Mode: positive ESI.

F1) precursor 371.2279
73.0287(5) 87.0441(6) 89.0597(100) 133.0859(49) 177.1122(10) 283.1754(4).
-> Ion formula C16H35O9+; adduct and structure open. Likely class: Organooxygen compounds. Eluted at 138 s.
Peak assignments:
- 283.1754: C12H27O7+ (loss of C4H8O2)
- 177.1122: C8H17O4+
- 89.0597: C4H9O2+
- 87.0441: C4H7O2+
- 73.0287: C3H5O2+

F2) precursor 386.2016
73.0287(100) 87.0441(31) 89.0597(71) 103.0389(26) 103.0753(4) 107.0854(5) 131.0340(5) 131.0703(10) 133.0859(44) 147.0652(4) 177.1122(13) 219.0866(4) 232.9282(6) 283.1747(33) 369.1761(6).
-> Likely formula C15H28O10 ([M+NH4]+, ion C15H32NO10+). Eluted at 156 s.
Peak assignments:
- 369.1761: C15H29O10+ (loss of NH3)
- 283.1747: C12H27O7+
- 177.1122: C8H17O4+
- 147.0652: C6H11O4+
- 131.0703: C6H11O3+
- 131.0340: C5H7O4+
- 107.0854: C8H11+
- 103.0753: C5H11O2+
- 103.0389: C4H7O3+
- 89.0597: C4H9O2+
- 87.0441: C4H7O2+
- 73.0287: C3H5O2+

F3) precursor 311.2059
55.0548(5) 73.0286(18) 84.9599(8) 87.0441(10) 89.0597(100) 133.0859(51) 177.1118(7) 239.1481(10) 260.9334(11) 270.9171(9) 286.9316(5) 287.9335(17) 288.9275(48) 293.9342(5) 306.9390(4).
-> Ion formula C14H31O7+; adduct and structure open. Another ion of the same compound would help confirm this. Eluted at 159 s.
Peak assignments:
- 239.1481: C10H23O6+ (loss of C4H8O)
- 177.1118: C8H17O4+
- 89.0597: C4H9O2+
- 87.0441: C4H7O2+
- 73.0286: C3H5O2+
- 55.0548: C4H7+

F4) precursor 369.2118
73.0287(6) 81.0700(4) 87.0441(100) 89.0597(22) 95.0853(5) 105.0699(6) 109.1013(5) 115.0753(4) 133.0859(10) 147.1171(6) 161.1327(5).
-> Likely formula C16H32O9 ([M+H]+, ion C16H33O9+). Eluted at 167 s.
Peak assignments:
- 161.1327: C12H17+
- 147.1171: C11H15+
- 115.0753: C6H11O2+
- 109.1013: C8H13+
- 105.0699: C8H9+
- 95.0853: C7H11+
- 89.0597: C4H9O2+
- 87.0441: C4H7O2+
- 81.0700: C6H9+
- 73.0287: C3H5O2+
Ranked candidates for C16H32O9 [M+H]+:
- CC(=O)OCCOCCOCCOCCOCCOCCOCCO (in silico): 13%
- OCCOCCOCCOC=COCCOCCOCCOCCO (in silico): 3%
- something else: 84%

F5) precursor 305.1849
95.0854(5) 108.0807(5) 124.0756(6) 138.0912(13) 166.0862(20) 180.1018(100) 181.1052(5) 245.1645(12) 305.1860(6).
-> Ion formula C17H25N2O3+; adduct and structure open. Eluted at 203 s.
Peak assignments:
- 305.1860: precursor
- 245.1645: C15H21N2O+ (loss of C2H4O2)
- 180.1018: C10H14NO2+
- 166.0862: C9H12NO2+
- 138.0912: C8H12NO+
- 124.0756: C7H10NO+
- 108.0807: C7H10N+
- 95.0854: C7H11+

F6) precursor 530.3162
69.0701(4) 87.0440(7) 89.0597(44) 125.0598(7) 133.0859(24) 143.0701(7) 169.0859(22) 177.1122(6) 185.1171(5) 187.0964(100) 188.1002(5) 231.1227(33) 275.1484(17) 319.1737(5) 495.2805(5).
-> Likely formula C23H44O12 ([M+NH4]+, ion C23H48NO12+). Eluted at 208 s.
Peak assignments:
- 495.2805: C23H43O11+ (loss of H2O + NH3)
- 275.1484: C13H23O6+
- 231.1227: C11H19O5+
- 187.0964: C9H15O4+
- 185.1171: C10H17O3+
- 177.1122: C8H17O4+
- 169.0859: C9H13O3+
- 143.0701: C7H11O3+
- 125.0598: C7H9O2+
- 89.0597: C4H9O2+
- 87.0440: C4H7O2+
- 69.0701: C5H9+
Ranked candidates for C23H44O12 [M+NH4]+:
- O=C(O)CCCCCC(=O)OCCOCCOCCOCCOCCOCCOCCOCCO (in silico): 16%
- something else: 84%

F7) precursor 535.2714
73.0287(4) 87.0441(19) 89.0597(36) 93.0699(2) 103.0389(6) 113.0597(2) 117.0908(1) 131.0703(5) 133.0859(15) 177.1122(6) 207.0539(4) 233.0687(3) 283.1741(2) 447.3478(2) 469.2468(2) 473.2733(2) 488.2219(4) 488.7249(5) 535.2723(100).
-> Likely formula C23H44O12 ([M+Na]+, ion C23H44NaO12+). Another ion of the same compound would help confirm this. Eluted at 208 s.
Peak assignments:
- 535.2723: precursor
- 473.2733: C22H42NaO9+ (loss of CH2O3)
- 283.1741: C12H27O7+
- 177.1122: C8H17O4+
- 131.0703: C6H11O3+
- 117.0908: C6H13O2+
- 113.0597: C6H9O2+
- 103.0389: C4H7O3+
- 93.0699: C7H9+
- 89.0597: C4H9O2+
- 87.0441: C4H7O2+
- 73.0287: C3H5O2+

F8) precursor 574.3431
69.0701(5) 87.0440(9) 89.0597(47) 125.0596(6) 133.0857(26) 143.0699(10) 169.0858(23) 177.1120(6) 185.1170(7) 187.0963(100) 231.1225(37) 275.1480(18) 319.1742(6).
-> Likely formula C25H48O13 ([M+NH4]+, ion C25H52NO13+). Eluted at 212 s.
Peak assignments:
- 275.1480: C13H23O6+
- 231.1225: C11H19O5+
- 187.0963: C9H15O4+
- 185.1170: C10H17O3+
- 177.1120: C8H17O4+
- 169.0858: C9H13O3+
- 143.0699: C7H11O3+
- 125.0596: C7H9O2+
- 89.0597: C4H9O2+
- 87.0440: C4H7O2+
- 69.0701: C5H9+
Ranked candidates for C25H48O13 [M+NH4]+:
- O=C(O)CCCCCC(=O)OCCOCCOCCOCCOCCOCCOCCOCCOCCO (in silico): 19%
- something else: 81%

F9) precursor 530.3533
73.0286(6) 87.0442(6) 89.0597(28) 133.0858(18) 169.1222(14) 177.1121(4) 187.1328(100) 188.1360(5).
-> Likely formula C24H48O11 ([M+NH4]+, ion C24H52NO11+). Eluted at 227 s.
Peak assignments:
- 187.1328: C10H19O3+
- 177.1121: C8H17O4+
- 169.1222: C10H17O2+
- 89.0597: C4H9O2+
- 87.0442: C4H7O2+
- 73.0286: C3H5O2+
Ranked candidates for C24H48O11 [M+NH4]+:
- O=C(CCCCCCCO)OCCOCCOCCOCCOCCOCCOCCOCCO (in silico): 20%
- something else: 80%

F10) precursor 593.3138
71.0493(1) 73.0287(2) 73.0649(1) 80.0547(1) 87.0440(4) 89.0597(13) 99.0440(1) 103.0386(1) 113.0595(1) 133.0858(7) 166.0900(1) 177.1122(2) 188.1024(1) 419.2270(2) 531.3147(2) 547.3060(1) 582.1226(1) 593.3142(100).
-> Likely formula C26H50O13 ([M+Na]+, ion C26H50NaO13+). Another ion of the same compound would help confirm this. Eluted at 228 s.
Peak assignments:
- 593.3142: precursor
- 547.3060: C25H48NaO11+ (loss of CH2O2)
- 531.3147: C25H48NaO10+ (loss of CH2O3)
- 177.1122: C8H17O4+
- 113.0595: C6H9O2+
- 103.0386: C4H7O3+
- 99.0440: C5H7O2+
- 89.0597: C4H9O2+
- 87.0440: C4H7O2+
- 73.0649: C4H9O+
- 73.0287: C3H5O2+
- 71.0493: C4H7O+

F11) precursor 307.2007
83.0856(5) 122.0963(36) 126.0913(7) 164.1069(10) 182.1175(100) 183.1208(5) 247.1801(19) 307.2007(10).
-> Ion formula probably C17H27N2O3+. Eluted at 243 s.
Peak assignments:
- 307.2007: precursor
- 247.1801: C15H23N2O+ (loss of C2H4O2)
- 182.1175: C10H16NO2+
- 164.1069: C10H14NO+
- 126.0913: C7H12NO+
- 122.0963: C8H12N+
- 83.0856: C6H11+

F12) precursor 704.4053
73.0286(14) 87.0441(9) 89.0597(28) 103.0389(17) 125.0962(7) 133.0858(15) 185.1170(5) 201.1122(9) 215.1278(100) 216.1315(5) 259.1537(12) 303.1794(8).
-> Likely formula C31H58O16 ([M+NH4]+, ion C31H62NO16+). Likely class: Carboxylic acids and derivatives. Eluted at 251 s.
Peak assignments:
- 303.1794: C15H27O6+
- 259.1537: C13H23O5+
- 215.1278: C11H19O4+
- 201.1122: C10H17O4+
- 185.1170: C10H17O3+
- 125.0962: C8H13O+
- 103.0389: C4H7O3+
- 89.0597: C4H9O2+
- 87.0441: C4H7O2+
- 73.0286: C3H5O2+
Ranked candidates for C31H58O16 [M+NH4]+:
- O=C(O)CCCCCCCC(=O)OCCOCCOCCOCCOCCOCCOCCOCCOCCOCCOCC(=O)O (in silico): 22%
- something else: 78%

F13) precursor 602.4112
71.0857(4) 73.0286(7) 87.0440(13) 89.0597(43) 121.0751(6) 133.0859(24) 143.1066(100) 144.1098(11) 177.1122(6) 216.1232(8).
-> Likely formula C28H56O12 ([M+NH4]+, ion C28H60NO12+). Eluted at 271 s.
Peak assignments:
- 216.1232: C10H18NO4+
- 177.1122: C8H17O4+
- 143.1066: C8H15O2+
- 89.0597: C4H9O2+
- 87.0440: C4H7O2+
- 73.0286: C3H5O2+
- 71.0857: C5H11+
Ranked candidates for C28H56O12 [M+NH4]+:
- CCCCCC(=O)OCCOCCOCCOCCOCCOCCOCCOCCOCCOCCOCC: 43%
- something else: 57%

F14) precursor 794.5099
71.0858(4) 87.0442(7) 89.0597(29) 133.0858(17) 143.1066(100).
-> Likely formula C36H72O17 ([M+NH4]+, ion C36H76NO17+). Eluted at 281 s.
Peak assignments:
- 143.1066: C8H15O2+
- 89.0597: C4H9O2+
- 87.0442: C4H7O2+
- 71.0858: C5H11+
Ranked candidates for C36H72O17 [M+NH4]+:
- CCCCCC(=O)OCCOCCOCCOCCOCCOCCOCCOCCOCCOCCOCCOCCOCCOCCOCCO (in silico): 15%
- CCC(C)(C)C(=O)OCCOCCOCCOCCOCCOCCOCCOCCOCCOCCOCCOCCOCCOCCOCCO: 7%
- something else: 78%

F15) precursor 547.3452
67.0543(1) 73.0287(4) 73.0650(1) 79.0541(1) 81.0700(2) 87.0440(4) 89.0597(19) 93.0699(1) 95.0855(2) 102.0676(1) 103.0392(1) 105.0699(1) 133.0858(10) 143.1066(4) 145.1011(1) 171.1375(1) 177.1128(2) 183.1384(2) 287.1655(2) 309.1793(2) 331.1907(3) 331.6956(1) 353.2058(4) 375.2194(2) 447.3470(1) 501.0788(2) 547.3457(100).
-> Likely formula C26H52O10 ([M+Na]+, ion C26H52NaO10+). Likely class: Fatty Acyls. Another ion of the same compound would help confirm this. Eluted at 291 s.
Peak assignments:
- 547.3457: precursor
- 287.1655: C18H23O3+
- 183.1384: C11H19O2+
- 177.1128: C8H17O4+
- 171.1375: C10H19O2+
- 145.1011: C11H13+
- 143.1066: C8H15O2+
- 105.0699: C8H9+
- 103.0392: C4H7O3+
- 95.0855: C7H11+
- 93.0699: C7H9+
- 89.0597: C4H9O2+
- 87.0440: C4H7O2+
- 81.0700: C6H9+
- 79.0541: C6H7+
- 73.0650: C4H9O+
- 73.0287: C3H5O2+
- 67.0543: C5H7+

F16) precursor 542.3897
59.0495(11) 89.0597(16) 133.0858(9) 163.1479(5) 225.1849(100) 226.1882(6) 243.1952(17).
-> Likely formula C26H52O10 ([M+NH4]+, ion C26H56NO10+). Likely class: Fatty Acyls. Eluted at 292 s.
Peak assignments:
- 243.1952: C14H27O3+
- 225.1849: C14H25O2+
- 163.1479: C12H19+
- 89.0597: C4H9O2+
- 59.0495: C3H7O+
Ranked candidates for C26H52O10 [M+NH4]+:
- O=C(CCCCCCCCCCCO)OCCOCCOCCOCCOCCOCCOCCO (in silico): 12%
- something else: 88%

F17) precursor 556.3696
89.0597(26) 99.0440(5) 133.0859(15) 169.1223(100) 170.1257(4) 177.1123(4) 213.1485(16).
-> Likely formula C26H50O11 ([M+NH4]+, ion C26H54NO11+). Eluted at 292 s.
Peak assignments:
- 213.1485: C12H21O3+
- 177.1123: C8H17O4+
- 169.1223: C10H17O2+
- 99.0440: C5H7O2+
- 89.0597: C4H9O2+
Ranked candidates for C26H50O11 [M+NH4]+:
- C=CCCCCCC(=O)OCCOCCOCCOCCOCCOCCOCCOCCOCCO (in silico): 10%
- something else: 90%

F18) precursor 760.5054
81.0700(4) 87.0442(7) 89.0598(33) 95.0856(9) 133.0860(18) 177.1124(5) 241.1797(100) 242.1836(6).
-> Likely formula C36H70O15 ([M+NH4]+, ion C36H74NO15+). Eluted at 304 s.
Peak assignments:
- 241.1797: C14H25O3+
- 177.1124: C8H17O4+
- 95.0856: C7H11+
- 89.0598: C4H9O2+
- 87.0442: C4H7O2+
- 81.0700: C6H9+

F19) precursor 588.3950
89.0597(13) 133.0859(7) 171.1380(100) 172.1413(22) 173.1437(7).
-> Likely formula C27H54O12 ([M+NH4]+, ion C27H58NO12+). Eluted at 312 s.
Peak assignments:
- 171.1380: C10H19O2+
- 89.0597: C4H9O2+
Ranked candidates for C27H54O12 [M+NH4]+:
- CCCCCCCC(=O)OCCOCCOCCOCCOCC(O)COCCOCCOCCOCCO: 48%
- CCCCCCCC(=O)OCCOCCOCCOCCOCCOCCOCCOCCOCC(O)CO: 8%
- something else: 44%

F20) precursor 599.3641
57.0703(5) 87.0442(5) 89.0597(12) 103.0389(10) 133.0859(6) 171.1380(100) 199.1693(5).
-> Ion formula C28H55O13+; adduct and structure open. Eluted at 316 s.
Peak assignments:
- 199.1693: C12H23O2+
- 171.1380: C10H19O2+
- 103.0389: C4H7O3+
- 89.0597: C4H9O2+
- 87.0442: C4H7O2+
- 57.0703: C4H9+

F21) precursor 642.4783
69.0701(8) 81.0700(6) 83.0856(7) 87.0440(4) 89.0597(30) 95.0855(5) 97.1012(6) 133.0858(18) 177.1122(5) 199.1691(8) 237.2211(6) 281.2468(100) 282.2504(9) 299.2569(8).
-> Likely formula C32H64O11 ([M+NH4]+, ion C32H68NO11+). Eluted at 364 s.
Peak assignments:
- 299.2569: C18H35O3+
- 281.2468: C18H33O2+
- 237.2211: C16H29O+
- 199.1691: C12H23O2+
- 177.1122: C8H17O4+
- 97.1012: C7H13+
- 95.0855: C7H11+
- 89.0597: C4H9O2+
- 87.0440: C4H7O2+
- 83.0856: C6H11+
- 81.0700: C6H9+
- 69.0701: C5H9+

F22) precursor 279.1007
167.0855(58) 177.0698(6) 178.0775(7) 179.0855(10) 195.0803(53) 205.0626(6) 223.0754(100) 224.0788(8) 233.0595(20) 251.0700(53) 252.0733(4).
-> Likely formula C18H14O3 ([M+H]+, ion C18H15O3+). Eluted at 368 s.
Peak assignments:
- 251.0700: C16H11O3+ (loss of C2H4)
- 233.0595: C16H9O2+ (loss of C2H6O)
- 223.0754: C15H11O2+ (loss of C3H4O)
- 195.0803: C14H11O+ (loss of C4H4O2)
- 179.0855: C14H11+
- 177.0698: C14H9+
- 167.0855: C13H11+
Ranked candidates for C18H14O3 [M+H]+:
- 2-ethoxy-3-phenylnaphthalene-1,4-dione, CCOC1=C(c2ccccc2)C(=O)c2ccccc2C1=O: 34%
- 2-ethoxy-6-phenylnaphthalene-1,4-dione, CCOC1=CC(=O)c2cc(-c3ccccc3)ccc2C1=O: 12%
- 2-(4-ethoxyphenyl)naphthalene-1,4-dione, CCOc1ccc(C2=CC(=O)c3ccccc3C2=O)cc1: 5%
- 2-ethoxy-5-phenylnaphthalene-1,4-dione, CCOC1=CC(=O)c2c(cccc2-c2ccccc2)C1=O: 3%
- something else: 46%

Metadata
Organism or sample type: Homo sapiens
Mass spectrometer: Q Exactive
Study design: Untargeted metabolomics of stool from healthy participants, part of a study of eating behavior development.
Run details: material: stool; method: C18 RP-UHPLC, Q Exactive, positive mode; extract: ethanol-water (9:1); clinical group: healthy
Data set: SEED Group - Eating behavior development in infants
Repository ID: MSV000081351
